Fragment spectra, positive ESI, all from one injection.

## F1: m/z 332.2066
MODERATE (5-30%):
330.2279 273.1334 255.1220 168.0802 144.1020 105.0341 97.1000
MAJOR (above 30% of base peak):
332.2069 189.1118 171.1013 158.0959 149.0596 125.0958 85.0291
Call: CAR 9:1;O2, C16H29NO6, [M+H]+; acylcarnitine by its class-specific fragments. Observed at 182 s.
Peak formulas, by exact mass: 332.2069 C16H30NO6+ (precursor) | 273.1334 C13H21O6+ loss of C3H9N | 255.1220 C13H19O5+ loss of C3H11NO | 189.1118 C9H17O4+ | 171.1013 C9H15O3+ | 168.0802 C12H10N+ | 158.0959 C11H12N+ | 149.0596 C9H9O2+ | 144.1020 C7H14NO2+ | 125.0958 C8H13O+ | 105.0341 C7H5O+ | 85.0291 C4H5O2+

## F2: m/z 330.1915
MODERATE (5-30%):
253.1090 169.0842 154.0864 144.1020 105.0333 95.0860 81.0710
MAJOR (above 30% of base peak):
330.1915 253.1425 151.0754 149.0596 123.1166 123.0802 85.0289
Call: Fragments are those of a acylcarnitine. Mass fits CAR 9:2;O2, C16H27NO6, as [M+H]+. Observed at 160 s.
Peak formulas, by exact mass: 330.1915 C16H28NO6+ (precursor) | 253.1425 C14H21O4+ loss of C2H7NO2 | 154.0864 C8H12NO2+ | 151.0754 C9H11O2+ | 149.0596 C9H9O2+ | 144.1020 C7H14NO2+ | 123.1166 C9H15+ | 123.0802 C8H11O+ | 105.0333 C7H5O+ | 95.0860 C7H11+ | 85.0289 C4H5O2+

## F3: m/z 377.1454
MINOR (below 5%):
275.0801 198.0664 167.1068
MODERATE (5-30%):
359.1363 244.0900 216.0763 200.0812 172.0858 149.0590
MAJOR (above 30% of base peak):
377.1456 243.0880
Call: [M+H]+ of C17H20N4O6. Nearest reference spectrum Riboflavin, Cc1cc2nc3c(=O)[nH]c(=O)nc-3n(CC(O)C(O)C(O)CO)c2cc1C; the fit is partial, so an isomer is as likely. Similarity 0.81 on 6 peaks. Observed at 166 s.
Peak formulas, by exact mass: 377.1456 C17H21N4O6+ (precursor) | 359.1363 C17H19N4O5+ loss of H2O | 243.0880 C12H11N4O2+ | 200.0812 C11H10N3O+ | 198.0664 C11H8N3O+

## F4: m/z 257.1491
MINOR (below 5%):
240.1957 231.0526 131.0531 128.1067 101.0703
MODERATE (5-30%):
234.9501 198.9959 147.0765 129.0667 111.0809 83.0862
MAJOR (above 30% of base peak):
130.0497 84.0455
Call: Ion C12H21N2O4+, likely [M+H]+ of C12H20N2O4; structure open. Likely class: Carboxylic acids and derivatives. Observed at 177 s.
Chance of each structure for C12H20N2O4 [M+H]+: N(2)-[(2E)-3-methylhex-2-enoyl]-glutamine, CCCC(C)=CC(=O)NC(CCC(N)=O)C(=O)O: 0.15 | 5-amino-2-(hept-2-enoylamino)-5-oxopentanoic acid, CCCCC=CC(=O)NC(CCC(N)=O)C(=O)O (in silico): 0.14 | other: 0.71
Peak formulas, by exact mass: 147.0765 C5H11N2O3+ | 130.0497 C5H8NO3+ | 129.0667 C5H9N2O2+ | 128.1067 C7H14NO+ | 111.0809 C7H11O+ | 101.0703 C4H9N2O+ | 84.0455 C4H6NO+ | 83.0862 C6H11+

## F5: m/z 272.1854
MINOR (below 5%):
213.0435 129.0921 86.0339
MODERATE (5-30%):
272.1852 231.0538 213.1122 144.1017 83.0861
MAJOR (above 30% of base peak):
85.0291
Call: Lipid: CAR 7:1 (C14H25NO4, [M+H]+). Observed at 181 s.
Peak formulas, by exact mass: 272.1852 C14H26NO4+ (precursor) | 213.1122 C11H17O4+ loss of C3H9N | 144.1017 C7H14NO2+ | 85.0291 C4H5O2+ | 83.0861 C6H11+

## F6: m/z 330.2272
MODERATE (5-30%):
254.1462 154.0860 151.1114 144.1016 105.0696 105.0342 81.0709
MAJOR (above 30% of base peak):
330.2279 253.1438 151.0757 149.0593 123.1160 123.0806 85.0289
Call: Fragments are those of a acylcarnitine. Mass fits CAR 10:1;O, C17H31NO5, as [M+H]+. The places of the oxygens and of any double bond are not determined. Observed at 158 s.
Peak formulas, by exact mass: 330.2279 C17H32NO5+ (precursor) | 253.1438 C14H21O4+ loss of C3H11NO | 154.0860 C8H12NO2+ | 151.1114 C10H15O+ | 151.0757 C9H11O2+ | 149.0593 C9H9O2+ | 144.1016 C7H14NO2+ | 123.1160 C9H15+ | 123.0806 C8H11O+ | 105.0696 C8H9+ | 105.0342 C7H5O+ | 85.0289 C4H5O2+ | 81.0709 C6H9+

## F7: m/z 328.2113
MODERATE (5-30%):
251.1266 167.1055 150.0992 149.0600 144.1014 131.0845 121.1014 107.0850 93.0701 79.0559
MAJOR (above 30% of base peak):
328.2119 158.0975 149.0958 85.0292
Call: Lipid: CAR 10:2;O (C17H29NO5, [M+H]+). The places of the oxygens and of any double bond are not determined. Observed at 181 s.
Peak formulas, by exact mass: 328.2119 C17H30NO5+ (precursor) | 158.0975 C11H12N+ | 149.0958 C10H13O+ | 149.0600 C9H9O2+ | 144.1014 C7H14NO2+ | 121.1014 C9H13+ | 107.0850 C8H11+ | 93.0701 C7H9+ | 85.0292 C4H5O2+

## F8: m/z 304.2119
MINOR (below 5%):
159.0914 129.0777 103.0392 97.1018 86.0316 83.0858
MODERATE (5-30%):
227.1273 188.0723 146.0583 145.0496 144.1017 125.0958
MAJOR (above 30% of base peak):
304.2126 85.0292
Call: Lipid: CAR 8:0;O (C15H29NO5, [M+H]+). Observed at 192 s.
Peak formulas, by exact mass: 304.2126 C15H30NO5+ (precursor) | 227.1273 C12H19O4+ loss of C3H11NO | 145.0496 C6H9O4+ | 144.1017 C7H14NO2+ | 125.0958 C8H13O+ | 103.0392 C4H7O3+ | 85.0292 C4H5O2+ | 83.0858 C6H11+

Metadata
Species: Homo sapiens
Instrument: impact
Sample: clinical group: non-type 1 diabetes; material: Urine; method: C18 RP-UHPLC, positive mode, Bruker Maxis Impact
Dataset: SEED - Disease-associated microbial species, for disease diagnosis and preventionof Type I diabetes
